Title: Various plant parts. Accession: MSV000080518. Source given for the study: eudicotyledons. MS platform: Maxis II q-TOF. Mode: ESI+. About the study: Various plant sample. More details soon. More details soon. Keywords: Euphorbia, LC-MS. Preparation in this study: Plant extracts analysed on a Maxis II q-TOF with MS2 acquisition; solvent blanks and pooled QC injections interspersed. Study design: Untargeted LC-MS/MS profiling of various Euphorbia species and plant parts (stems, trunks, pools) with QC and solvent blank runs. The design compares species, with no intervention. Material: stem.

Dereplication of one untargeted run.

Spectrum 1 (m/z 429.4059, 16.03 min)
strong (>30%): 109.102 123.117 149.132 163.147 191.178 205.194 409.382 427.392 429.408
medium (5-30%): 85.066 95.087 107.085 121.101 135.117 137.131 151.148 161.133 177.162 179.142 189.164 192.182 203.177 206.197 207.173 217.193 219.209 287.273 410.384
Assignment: Ion C30H53O+, likely [M+H]+ of C30H52O; structure open.
Annotated peaks: 85.066: C5H9O+ | 95.087: C7H11+ | 107.085: C8H11+ | 109.102: C8H13+ | 121.101: C9H13+ | 123.117: C9H15+ | 135.117: C10H15+ | 137.131: C10H17+ | 149.132: C11H17+ | 151.148: C11H19+ | 161.133: C12H17+ | 163.147: C12H19+ | 177.162: C13H21+ | 179.142: C12H19O+ | 189.164: C14H21+ | 191.178: C14H23+ | 203.177: C15H23+ | 205.194: C15H25+ | 207.173: C14H23O+ | 217.193: C16H25+ | 219.209: C16H27+ | 287.273: C21H35+ | 429.408: precursor
Structure candidates for C30H52O [M+H]+, most likely first: Diplopterol, CC(C)(O)C1CCC2(C)C1CCC1(C)C2CCC2C3(C)CCCC(C)(C)C3CCC21C, p=5% | Epifriedelanol, CC1C(O)CCC2C1(C)CCC1C2(C)CCC2(C)C3CC(C)(C)CCC3(C)CCC12C, p=5% | CC1CCC2(C)CCC3(C)C(CCC4C5(C)C(O)CCC(C)(C)C5CCC43C)C2C1C, p=4% | moretan-29-ol, CC(CO)C1CCC2(C)C1CCC1(C)C2CCC2C3(C)CCCC(C)(C)C3CCC21C, p=4% | Tetrahymanol, CC1(C)CCCC2(C)C1CCC1(C)C2CCC2C3(C)CCC(O)C(C)(C)C3CCC21C, p=3% | none of these, p=79%

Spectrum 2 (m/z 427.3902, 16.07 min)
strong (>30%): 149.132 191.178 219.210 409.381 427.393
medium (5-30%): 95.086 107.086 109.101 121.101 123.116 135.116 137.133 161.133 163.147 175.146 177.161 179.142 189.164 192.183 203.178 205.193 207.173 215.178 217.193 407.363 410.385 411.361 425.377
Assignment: Composition C30H51O+; not identified further.
Annotated peaks: 95.086: C7H11+ | 107.086: C8H11+ | 109.101: C8H13+ | 121.101: C9H13+ | 123.116: C9H15+ | 135.116: C10H15+ | 137.133: C10H17+ | 149.132: C11H17+ | 161.133: C12H17+ | 163.147: C12H19+ | 175.146: C13H19+ | 179.142: C12H19O+ | 189.164: C14H21+ | 191.178: C14H23+ | 203.178: C15H23+ | 205.193: C15H25+ | 207.173: C14H23O+ | 215.178: C16H23+ | 217.193: C16H25+ | 219.210: C16H27+ | 409.381: C30H49+ (loss of H2O) | 411.361: C29H47O+ (loss of CH4) | 427.393: precursor

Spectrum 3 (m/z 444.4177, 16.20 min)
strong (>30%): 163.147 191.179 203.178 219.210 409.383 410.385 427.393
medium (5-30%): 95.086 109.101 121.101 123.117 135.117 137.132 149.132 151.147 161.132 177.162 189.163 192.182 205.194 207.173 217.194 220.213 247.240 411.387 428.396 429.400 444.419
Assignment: Composition C30H54NO+; not identified further. Another ion of the same compound would help confirm this.
Annotated peaks: 95.086: C7H11+ | 109.101: C8H13+ | 121.101: C9H13+ | 123.117: C9H15+ | 135.117: C10H15+ | 137.132: C10H17+ | 149.132: C11H17+ | 151.147: C11H19+ | 161.132: C12H17+ | 163.147: C12H19+ | 177.162: C13H21+ | 189.163: C14H21+ | 191.179: C14H23+ | 203.178: C15H23+ | 205.194: C15H25+ | 207.173: C14H23O+ | 217.194: C16H25+ | 219.210: C16H27+ | 247.240: C18H31+ | 409.383: C30H49+ (loss of H2O + NH3) | 427.393: C30H51O+ (loss of NH3) | 444.419: precursor

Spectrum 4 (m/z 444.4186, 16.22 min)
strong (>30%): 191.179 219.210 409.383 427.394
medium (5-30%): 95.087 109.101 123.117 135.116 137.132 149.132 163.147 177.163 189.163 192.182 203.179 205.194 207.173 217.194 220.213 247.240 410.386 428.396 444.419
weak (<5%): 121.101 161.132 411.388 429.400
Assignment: Composition C30H54NO+; not identified further. Another ion of the same compound would help confirm this.
Annotated peaks: 95.087: C7H11+ | 109.101: C8H13+ | 121.101: C9H13+ | 123.117: C9H15+ | 135.116: C10H15+ | 137.132: C10H17+ | 149.132: C11H17+ | 161.132: C12H17+ | 163.147: C12H19+ | 177.163: C13H21+ | 189.163: C14H21+ | 191.179: C14H23+ | 203.179: C15H23+ | 205.194: C15H25+ | 207.173: C14H23O+ | 217.194: C16H25+ | 219.210: C16H27+ | 247.240: C18H31+ | 409.383: C30H49+ (loss of H2O + NH3) | 427.394: C30H51O+ (loss of NH3) | 444.419: precursor

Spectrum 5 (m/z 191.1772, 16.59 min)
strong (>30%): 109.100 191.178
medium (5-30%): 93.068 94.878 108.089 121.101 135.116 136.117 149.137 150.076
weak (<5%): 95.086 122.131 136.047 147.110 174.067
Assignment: Composition C14H23+; not identified further. May be an in-source fragment.
Annotated peaks: 93.068: C7H9+ (loss of C7H14) | 95.086: C7H11+ (loss of C7H12) | 109.100: C8H13+ (loss of C6H10) | 121.101: C9H13+ (loss of C5H10) | 135.116: C10H15+ (loss of C4H8) | 191.178: precursor

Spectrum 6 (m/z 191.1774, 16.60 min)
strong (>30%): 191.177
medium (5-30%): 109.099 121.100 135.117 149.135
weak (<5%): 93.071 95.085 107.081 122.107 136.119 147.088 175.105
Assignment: Composition C14H23+; not identified further.
Annotated peaks: 93.071: C7H9+ (loss of C7H14) | 95.085: C7H11+ (loss of C7H12) | 109.099: C8H13+ (loss of C6H10) | 121.100: C9H13+ (loss of C5H10) | 135.117: C10H15+ (loss of C4H8) | 191.177: precursor

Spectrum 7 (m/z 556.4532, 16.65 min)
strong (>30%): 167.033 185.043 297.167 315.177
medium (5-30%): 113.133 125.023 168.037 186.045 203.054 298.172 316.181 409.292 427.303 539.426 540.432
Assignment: Ion C32H62NO6+, likely [M+NH4]+ of C32H58O6; structure open. Class: Fatty Acyls.
Annotated peaks: 113.133: C8H17+ | 125.023: C6H5O3+ | 167.033: C8H7O4+ | 185.043: C8H9O5+ | 203.054: C8H11O6+ | 315.177: C16H27O6+ | 427.303: C24H43O6+ | 539.426: C32H59O6+ (loss of NH3)

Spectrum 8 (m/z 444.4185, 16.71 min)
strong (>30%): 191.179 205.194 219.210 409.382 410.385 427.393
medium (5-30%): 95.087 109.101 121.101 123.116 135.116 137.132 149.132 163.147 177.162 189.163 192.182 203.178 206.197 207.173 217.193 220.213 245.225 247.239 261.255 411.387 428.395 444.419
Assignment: Composition C30H54NO+; not identified further.
Annotated peaks: 95.087: C7H11+ | 109.101: C8H13+ | 121.101: C9H13+ | 123.116: C9H15+ | 135.116: C10H15+ | 137.132: C10H17+ | 149.132: C11H17+ | 163.147: C12H19+ | 177.162: C13H21+ | 189.163: C14H21+ | 191.179: C14H23+ | 203.178: C15H23+ | 205.194: C15H25+ | 207.173: C14H23O+ | 217.193: C16H25+ | 219.210: C16H27+ | 245.225: C18H29+ | 247.239: C18H31+ | 261.255: C19H33+ | 409.382: C30H49+ (loss of H2O + NH3) | 427.393: C30H51O+ (loss of NH3) | 444.419: precursor

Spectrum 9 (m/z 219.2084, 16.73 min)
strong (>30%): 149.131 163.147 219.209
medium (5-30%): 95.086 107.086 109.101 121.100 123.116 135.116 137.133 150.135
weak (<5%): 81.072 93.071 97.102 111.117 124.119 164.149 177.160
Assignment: Composition C16H27+; not identified further.
Annotated peaks: 93.071: C7H9+ | 95.086: C7H11+ | 97.102: C7H13+ | 107.086: C8H11+ | 109.101: C8H13+ | 111.117: C8H15+ | 121.100: C9H13+ (loss of C7H14) | 123.116: C9H15+ (loss of C7H12) | 135.116: C10H15+ (loss of C6H12) | 137.133: C10H17+ (loss of C6H10) | 149.131: C11H17+ (loss of C5H10) | 163.147: C12H19+ (loss of C4H8) | 219.209: precursor

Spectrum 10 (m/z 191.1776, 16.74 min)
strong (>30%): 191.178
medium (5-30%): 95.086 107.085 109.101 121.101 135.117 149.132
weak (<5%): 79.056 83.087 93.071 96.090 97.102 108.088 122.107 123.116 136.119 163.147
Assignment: Composition C14H23+; not identified further.
Annotated peaks: 83.087: C6H11+ | 93.071: C7H9+ (loss of C7H14) | 95.086: C7H11+ (loss of C7H12) | 97.102: C7H13+ (loss of C7H10) | 107.085: C8H11+ (loss of C6H12) | 109.101: C8H13+ (loss of C6H10) | 121.101: C9H13+ (loss of C5H10) | 123.116: C9H15+ (loss of C5H8) | 135.117: C10H15+ (loss of C4H8) | 149.132: C11H17+ (loss of C3H6) | 163.147: C12H19+ (loss of C2H4) | 191.178: precursor

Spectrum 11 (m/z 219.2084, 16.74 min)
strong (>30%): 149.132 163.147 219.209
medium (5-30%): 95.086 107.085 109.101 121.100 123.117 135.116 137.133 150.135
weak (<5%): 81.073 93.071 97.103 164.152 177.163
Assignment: Composition C16H27+; not identified further.
Annotated peaks: 93.071: C7H9+ | 95.086: C7H11+ | 97.103: C7H13+ | 107.085: C8H11+ | 109.101: C8H13+ | 121.100: C9H13+ (loss of C7H14) | 123.117: C9H15+ (loss of C7H12) | 135.116: C10H15+ (loss of C6H12) | 137.133: C10H17+ (loss of C6H10) | 149.132: C11H17+ (loss of C5H10) | 163.147: C12H19+ (loss of C4H8) | 177.163: C13H21+ (loss of C3H6) | 219.209: precursor

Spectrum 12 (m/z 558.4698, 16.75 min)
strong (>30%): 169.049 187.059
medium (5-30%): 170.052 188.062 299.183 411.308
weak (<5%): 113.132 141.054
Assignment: Ion C32H64NO6+, likely [M+NH4]+ of C32H60O6; structure open.
Annotated peaks: 113.132: C8H17+ | 141.054: C7H9O3+ | 169.049: C8H9O4+ | 187.059: C8H11O5+ | 299.183: C16H27O5+
Structure candidates for C32H60O6 [M+NH4]+, most likely first: tris(2-ethylhexyl) pentane-1,3,5-tricarboxylate, CCCCC(CC)COC(=O)CCC(CCC(=O)OCC(CC)CCCC)C(=O)OCC(CC)CCCC, p=7% | trioctyl pentane-1,1,1-tricarboxylate, CCCCCCCCOC(=O)C(CCCC)(C(=O)OCCCCCCCC)C(=O)OCCCCCCCC, p=3% | none of these, p=90%

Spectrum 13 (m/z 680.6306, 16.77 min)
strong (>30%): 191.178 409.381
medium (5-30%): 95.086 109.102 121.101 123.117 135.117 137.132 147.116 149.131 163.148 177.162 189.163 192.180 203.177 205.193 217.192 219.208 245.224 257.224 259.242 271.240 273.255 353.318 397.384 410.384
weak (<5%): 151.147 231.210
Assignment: Ion C46H82NO2+, likely [M+NH4]+ of C46H78O2; structure open. Class: Prenol lipids.
Annotated peaks: 95.086: C7H11+ | 109.102: C8H13+ | 121.101: C9H13+ | 123.117: C9H15+ | 135.117: C10H15+ | 137.132: C10H17+ | 147.116: C11H15+ | 149.131: C11H17+ | 151.147: C11H19+ | 163.148: C12H19+ | 177.162: C13H21+ | 189.163: C14H21+ | 191.178: C14H23+ | 203.177: C15H23+ | 205.193: C15H25+ | 217.192: C16H25+ | 219.208: C16H27+ | 231.210: C17H27+ | 245.224: C18H29+ | 257.224: C19H29+ | 259.242: C19H31+ | 271.240: C20H31+ | 273.255: C20H33+ | 353.318: C26H41+ | 397.384: C29H49+ | 409.381: C30H49+
Structure candidates for C46H78O2 [M+NH4]+, most likely first: lanosteryl palmitoleate, CCCCCCC=CCCCCCCCC(=O)OC1CCC2(C)C3=C(CCC2C1(C)C)C1(C)CCC(C(C)CCC=C(C)C)C1(C)CC3, p=12% | C=C(C)C1CCC2(C)CCC3(C)C(CCC4C5(C)CCC(OC(=O)CCCCCCCC=CCCCCCC)C(C)(C)C5CCC43C)C12 (in silico), p=5% | none of these, p=83%

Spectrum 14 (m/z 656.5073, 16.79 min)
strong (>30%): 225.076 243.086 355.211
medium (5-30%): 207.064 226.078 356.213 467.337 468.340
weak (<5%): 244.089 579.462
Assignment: Ion C37H70NO8+, likely [M+NH4]+ of C37H66O8; structure open.
Annotated peaks: 207.064: C11H11O4+ | 225.076: C11H13O5+ | 243.086: C11H15O6+ | 355.211: C19H31O6+ | 467.337: C27H47O6+ | 579.462: C35H63O6+ (loss of C2H7NO2)

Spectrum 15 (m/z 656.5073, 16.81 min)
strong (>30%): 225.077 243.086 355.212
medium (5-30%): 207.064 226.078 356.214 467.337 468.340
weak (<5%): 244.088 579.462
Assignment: Ion C37H70NO8+, likely [M+NH4]+ of C37H66O8; structure open. Class: Carboxylic acids and derivatives.
Annotated peaks: 207.064: C11H11O4+ | 225.077: C11H13O5+ | 243.086: C11H15O6+ | 355.212: C19H31O6+ | 467.337: C27H47O6+ | 579.462: C35H63O6+ (loss of C2H7NO2)

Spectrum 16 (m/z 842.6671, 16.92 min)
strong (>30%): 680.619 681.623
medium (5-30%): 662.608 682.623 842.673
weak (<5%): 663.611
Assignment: Composition C48H92NO10+; not identified further.
Annotated peaks: 662.608: C42H80NO4+ | 680.619: C42H82NO5+ | 842.673: precursor

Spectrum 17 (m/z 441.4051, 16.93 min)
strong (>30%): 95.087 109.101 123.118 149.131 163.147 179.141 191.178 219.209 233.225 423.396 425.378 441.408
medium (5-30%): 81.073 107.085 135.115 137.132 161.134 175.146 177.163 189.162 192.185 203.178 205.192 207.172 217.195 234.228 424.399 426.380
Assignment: Ion C31H53O+, likely [M+H]+ of C31H52O; structure open.
Annotated peaks: 95.087: C7H11+ | 107.085: C8H11+ | 109.101: C8H13+ | 123.118: C9H15+ | 137.132: C10H17+ | 149.131: C11H17+ | 161.134: C12H17+ | 163.147: C12H19+ | 177.163: C13H21+ | 179.141: C12H19O+ | 189.162: C14H21+ | 191.178: C14H23+ | 203.178: C15H23+ | 205.192: C15H25+ | 207.172: C14H23O+ | 217.195: C16H25+ | 219.209: C16H27+ | 233.225: C17H29+ | 423.396: C31H51+ (loss of H2O) | 425.378: C30H49O+ (loss of CH4) | 441.408: precursor

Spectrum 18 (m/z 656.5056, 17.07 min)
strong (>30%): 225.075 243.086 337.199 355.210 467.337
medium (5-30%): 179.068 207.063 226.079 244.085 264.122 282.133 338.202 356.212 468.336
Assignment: Ion C37H70NO8+, likely [M+NH4]+ of C37H66O8; structure open.
Annotated peaks: 207.063: C11H11O4+ | 225.075: C11H13O5+ | 243.086: C11H15O6+ | 264.122: C14H18NO4+ | 282.133: C14H20NO5+ | 337.199: C19H29O5+ | 355.210: C19H31O6+ | 467.337: C27H47O6+ | 468.336: C26H46NO6+

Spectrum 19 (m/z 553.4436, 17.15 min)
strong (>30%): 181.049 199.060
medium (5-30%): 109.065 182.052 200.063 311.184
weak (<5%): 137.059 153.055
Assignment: Ion C33H61O6+, likely [M+H]+ of C33H60O6; structure open.
Annotated peaks: 109.065: C7H9O+ | 137.059: C8H9O2+ | 153.055: C8H9O3+ | 181.049: C9H9O4+ | 199.060: C9H11O5+ | 311.184: C17H27O5+
Structure candidates for C33H60O6 [M+H]+, most likely first: tris(2-ethylhexyl) cyclohexane-1,2,4-tricarboxylate, CCCCC(CC)COC(=O)C1CCC(C(=O)OCC(CC)CCCC)C(C(=O)OCC(CC)CCCC)C1, p=13% | tris(2-ethylhexyl) cyclohexane-1,2,3-tricarboxylate, CCCCC(CC)COC(=O)C1CCCC(C(=O)OCC(CC)CCCC)C1C(=O)OCC(CC)CCCC, p=13% | trioctyl cyclohexane-1,3,5-tricarboxylate, CCCCCCCCOC(=O)C1CC(C(=O)OCCCCCCCC)CC(C(=O)OCCCCCCCC)C1, p=6% | tris(2-ethylhexyl) cyclohexane-1,3,5-tricarboxylate, CCCCC(CC)COC(=O)C1CC(C(=O)OCC(CC)CCCC)CC(C(=O)OCC(CC)CCCC)C1, p=4% | tris(6-methylheptyl) cyclohexane-1,3,5-tricarboxylate, CC(C)CCCCCOC(=O)C1CC(C(=O)OCCCCCC(C)C)CC(C(=O)OCCCCCC(C)C)C1, p=3% | none of these, p=61%

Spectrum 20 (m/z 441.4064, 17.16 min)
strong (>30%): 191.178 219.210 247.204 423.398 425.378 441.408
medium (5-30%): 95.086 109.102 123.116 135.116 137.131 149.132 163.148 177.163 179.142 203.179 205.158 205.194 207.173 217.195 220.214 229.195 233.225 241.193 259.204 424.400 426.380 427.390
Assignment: Composition C31H53O+; not identified further.
Annotated peaks: 95.086: C7H11+ | 109.102: C8H13+ | 123.116: C9H15+ | 135.116: C10H15+ | 137.131: C10H17+ | 149.132: C11H17+ | 163.148: C12H19+ | 177.163: C13H21+ | 179.142: C12H19O+ | 191.178: C14H23+ | 203.179: C15H23+ | 205.158: C14H21O+ | 205.194: C15H25+ | 207.173: C14H23O+ | 217.195: C16H25+ | 219.210: C16H27+ | 229.195: C17H25+ | 233.225: C17H29+ | 241.193: C18H25+ | 247.204: C17H27O+ | 259.204: C18H27O+ | 423.398: C31H51+ (loss of H2O) | 425.378: C30H49O+ (loss of CH4) | 427.390: C30H51O+ (loss of CH2) | 441.408: precursor

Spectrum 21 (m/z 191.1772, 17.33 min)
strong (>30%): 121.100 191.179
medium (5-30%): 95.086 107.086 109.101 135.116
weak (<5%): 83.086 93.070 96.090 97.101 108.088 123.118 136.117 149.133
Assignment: Composition C14H23+; not identified further.
Annotated peaks: 83.086: C6H11+ | 93.070: C7H9+ (loss of C7H14) | 95.086: C7H11+ (loss of C7H12) | 97.101: C7H13+ (loss of C7H10) | 107.086: C8H11+ (loss of C6H12) | 109.101: C8H13+ (loss of C6H10) | 121.100: C9H13+ (loss of C5H10) | 123.118: C9H15+ (loss of C5H8) | 135.116: C10H15+ (loss of C4H8) | 149.133: C11H17+ (loss of C3H6) | 191.179: precursor

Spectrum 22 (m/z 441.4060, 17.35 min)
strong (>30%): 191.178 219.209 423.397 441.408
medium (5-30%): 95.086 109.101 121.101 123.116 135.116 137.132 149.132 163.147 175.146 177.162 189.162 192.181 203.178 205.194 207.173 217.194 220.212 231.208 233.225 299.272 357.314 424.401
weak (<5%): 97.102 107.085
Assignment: Ion C31H53O+, likely [M+H]+ of C31H52O; structure open. Class: Prenol lipids.
Annotated peaks: 95.086: C7H11+ | 97.102: C7H13+ | 107.085: C8H11+ | 109.101: C8H13+ | 121.101: C9H13+ | 123.116: C9H15+ | 135.116: C10H15+ | 137.132: C10H17+ | 149.132: C11H17+ | 163.147: C12H19+ | 175.146: C13H19+ | 177.162: C13H21+ | 189.162: C14H21+ | 191.178: C14H23+ | 203.178: C15H23+ | 205.194: C15H25+ | 207.173: C14H23O+ | 217.194: C16H25+ | 219.209: C16H27+ | 231.208: C17H27+ | 233.225: C17H29+ | 299.272: C22H35+ | 357.314: C25H41O+ (loss of C6H12) | 423.397: C31H51+ (loss of H2O) | 441.408: precursor
